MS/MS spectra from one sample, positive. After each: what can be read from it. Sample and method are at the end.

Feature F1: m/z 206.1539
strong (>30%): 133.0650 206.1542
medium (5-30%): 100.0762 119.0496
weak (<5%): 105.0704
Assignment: C13H20NO+; most likely C13H19NO as [M+H]+. No structure assigned. Likely class: Benzene and substituted derivatives. Retention time: 4.9 min.
Peak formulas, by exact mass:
- 206.1542 = C13H20NO+ precursor
- 133.0650 = C9H9O+
- 119.0496 = C8H7O+
- 105.0704 = C8H9+
- 100.0762 = C5H10NO+

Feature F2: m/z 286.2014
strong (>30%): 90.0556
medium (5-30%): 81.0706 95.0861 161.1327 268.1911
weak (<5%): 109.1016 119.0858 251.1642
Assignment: Composition C15H28NO4+; not identified further. Likely class: Carboxylic acids and derivatives. Retention time: 4.9 min.
Peak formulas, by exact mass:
- 268.1911 = C15H26NO3+
- 251.1642 = C15H23O3+
- 161.1327 = C12H17+
- 119.0858 = C9H11+
- 109.1016 = C8H13+
- 95.0861 = C7H11+
- 90.0556 = C3H8NO2+
- 81.0706 = C6H9+

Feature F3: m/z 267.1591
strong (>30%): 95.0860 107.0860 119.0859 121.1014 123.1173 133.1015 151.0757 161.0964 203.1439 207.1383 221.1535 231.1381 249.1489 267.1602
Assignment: Composition C15H23O4+; not identified further. Retention time: 4.9 min.
Candidates, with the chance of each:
- 16% Dihydroartemisinin, CC1CCC2C(C)C(O)OC3OC4(C)CCC1C32OO4 as [M+H-H2O]+
- 7% CC1=COC2OC3(C)CCC4C(C)CCC1C24OO3 as [M+H]+
- 6% Deoxyartemisinin, CC1CCC2C(C)C(=O)OC3OC4(C)CCC1C32O4 as [M+H]+
- 5% CC1=COC2OC3(C)OC24C1CCC(C)C4CC3O as [M+H]+
- 66% something else
Peak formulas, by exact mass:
- 267.1602 = C15H23O4+ precursor
- 249.1489 = C15H21O3+
- 231.1381 = C15H19O2+
- 221.1535 = C14H21O2+
- 207.1383 = C13H19O2+
- 203.1439 = C14H19O+
- 161.0964 = C11H13O+
- 151.0757 = C9H11O2+
- 133.1015 = C10H13+
- 123.1173 = C9H15+
- 121.1014 = C9H13+
- 119.0859 = C9H11+
- 107.0860 = C8H11+
- 95.0860 = C7H11+

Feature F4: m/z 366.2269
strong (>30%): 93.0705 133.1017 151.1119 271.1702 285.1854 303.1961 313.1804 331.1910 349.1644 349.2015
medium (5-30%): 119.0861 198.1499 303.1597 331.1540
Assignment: Composition C20H32NO5+; not identified further. Retention time: 4.9 min.
Peak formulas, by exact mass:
- 349.2015 = C20H29O5+
- 331.1910 = C20H27O4+
- 313.1804 = C20H25O3+
- 303.1961 = C19H27O3+
- 303.1597 = C18H23O4+
- 285.1854 = C19H25O2+
- 271.1702 = C18H23O2+
- 198.1499 = C11H20NO2+
- 151.1119 = C10H15O+
- 133.1017 = C10H13+
- 119.0861 = C9H11+
- 93.0705 = C7H9+

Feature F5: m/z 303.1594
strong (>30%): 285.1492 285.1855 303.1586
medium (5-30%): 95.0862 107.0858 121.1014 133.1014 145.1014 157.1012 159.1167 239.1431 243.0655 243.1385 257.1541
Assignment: Composition C18H23O4+; not identified further. Retention time: 4.9 min.
Peak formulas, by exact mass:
- 303.1586 = C18H23O4+ precursor
- 285.1492 = C18H21O3+
- 257.1541 = C17H21O2+
- 243.1385 = C16H19O2+
- 239.1431 = C17H19O+
- 159.1167 = C12H15+
- 157.1012 = C12H13+
- 145.1014 = C11H13+
- 133.1014 = C10H13+
- 121.1014 = C9H13+
- 107.0858 = C8H11+
- 95.0862 = C7H11+

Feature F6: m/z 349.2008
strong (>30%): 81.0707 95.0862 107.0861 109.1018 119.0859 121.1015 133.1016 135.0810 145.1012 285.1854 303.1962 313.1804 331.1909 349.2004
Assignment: Composition C20H29O5+; not identified further. Possibly an in-source product of F4. Retention time: 4.9 min.
Peak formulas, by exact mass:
- 349.2004 = C20H29O5+ precursor
- 331.1909 = C20H27O4+
- 313.1804 = C20H25O3+
- 303.1962 = C19H27O3+
- 285.1854 = C19H25O2+
- 145.1012 = C11H13+
- 135.0810 = C9H11O+
- 133.1016 = C10H13+
- 121.1015 = C9H13+
- 119.0859 = C9H11+
- 109.1018 = C8H13+
- 107.0861 = C8H11+
- 95.0862 = C7H11+
- 81.0707 = C6H9+

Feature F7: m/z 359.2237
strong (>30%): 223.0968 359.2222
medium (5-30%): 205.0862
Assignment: Composition C22H31O4+; not identified further. Retention time: 5.0 min.
Peak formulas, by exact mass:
- 359.2222 = C22H31O4+ precursor
- 223.0968 = C12H15O4+
- 205.0862 = C12H13O3+

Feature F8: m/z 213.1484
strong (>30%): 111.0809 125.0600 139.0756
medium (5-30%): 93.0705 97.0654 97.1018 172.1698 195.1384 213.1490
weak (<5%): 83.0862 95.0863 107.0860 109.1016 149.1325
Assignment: Composition C12H21O3+; not identified further. Retention time: 5.0 min.
Peak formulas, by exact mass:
- 213.1490 = C12H21O3+ precursor
- 195.1384 = C12H19O2+
- 149.1325 = C11H17+
- 139.0756 = C8H11O2+
- 125.0600 = C7H9O2+
- 111.0809 = C7H11O+
- 109.1016 = C8H13+
- 107.0860 = C8H11+
- 97.1018 = C7H13+
- 97.0654 = C6H9O+
- 95.0863 = C7H11+
- 93.0705 = C7H9+
- 83.0862 = C6H11+

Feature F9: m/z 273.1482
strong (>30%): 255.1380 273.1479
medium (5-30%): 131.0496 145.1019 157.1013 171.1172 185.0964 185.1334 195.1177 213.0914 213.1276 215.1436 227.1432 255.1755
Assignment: Composition C17H21O3+; not identified further. Retention time: 5.0 min.
Peak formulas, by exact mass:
- 273.1479 = C17H21O3+ precursor
- 255.1380 = C17H19O2+
- 227.1432 = C16H19O+
- 215.1436 = C15H19O+
- 213.1276 = C15H17O+
- 213.0914 = C14H13O2+
- 195.1177 = C15H15+
- 185.1334 = C14H17+
- 185.0964 = C13H13O+
- 171.1172 = C13H15+
- 157.1013 = C12H13+
- 145.1019 = C11H13+
- 131.0496 = C9H7O+

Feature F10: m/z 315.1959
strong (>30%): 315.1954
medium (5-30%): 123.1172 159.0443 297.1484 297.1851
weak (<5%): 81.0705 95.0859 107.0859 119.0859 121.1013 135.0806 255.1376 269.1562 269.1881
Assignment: Composition C20H27O3+; not identified further. Retention time: 5.0 min.
Peak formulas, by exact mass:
- 315.1954 = C20H27O3+ precursor
- 297.1851 = C20H25O2+
- 269.1562 = C18H21O2+
- 255.1376 = C17H19O2+
- 159.0443 = C10H7O2+
- 135.0806 = C9H11O+
- 123.1172 = C9H15+
- 121.1013 = C9H13+
- 119.0859 = C9H11+
- 107.0859 = C8H11+
- 95.0859 = C7H11+
- 81.0705 = C6H9+

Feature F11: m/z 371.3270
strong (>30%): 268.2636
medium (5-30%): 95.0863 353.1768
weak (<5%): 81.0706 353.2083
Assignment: Composition C21H43N2O3+; not identified further. Retention time: 5.0 min.
Peak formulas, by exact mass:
- 268.2636 = C17H34NO+
- 95.0863 = C7H11+
- 81.0706 = C6H9+

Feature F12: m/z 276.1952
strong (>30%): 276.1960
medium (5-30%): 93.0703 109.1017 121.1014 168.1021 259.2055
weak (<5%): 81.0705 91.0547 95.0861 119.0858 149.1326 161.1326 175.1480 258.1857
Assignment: Composition C17H26NO2+; not identified further. Retention time: 5.1 min.
Peak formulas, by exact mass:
- 276.1960 = C17H26NO2+ precursor
- 258.1857 = C17H24NO+
- 175.1480 = C13H19+
- 168.1021 = C9H14NO2+
- 161.1326 = C12H17+
- 149.1326 = C11H17+
- 121.1014 = C9H13+
- 119.0858 = C9H11+
- 109.1017 = C8H13+
- 95.0861 = C7H11+
- 93.0703 = C7H9+
- 91.0547 = C7H7+
- 81.0705 = C6H9+

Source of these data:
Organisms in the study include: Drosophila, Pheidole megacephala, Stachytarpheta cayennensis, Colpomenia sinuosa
Instrument: Q Exactive
Extract: methanol (100%)
Material: seawater dissolved organic matter
Latitude and longitude as deposited: 21.64 N, 158.06 W
Method: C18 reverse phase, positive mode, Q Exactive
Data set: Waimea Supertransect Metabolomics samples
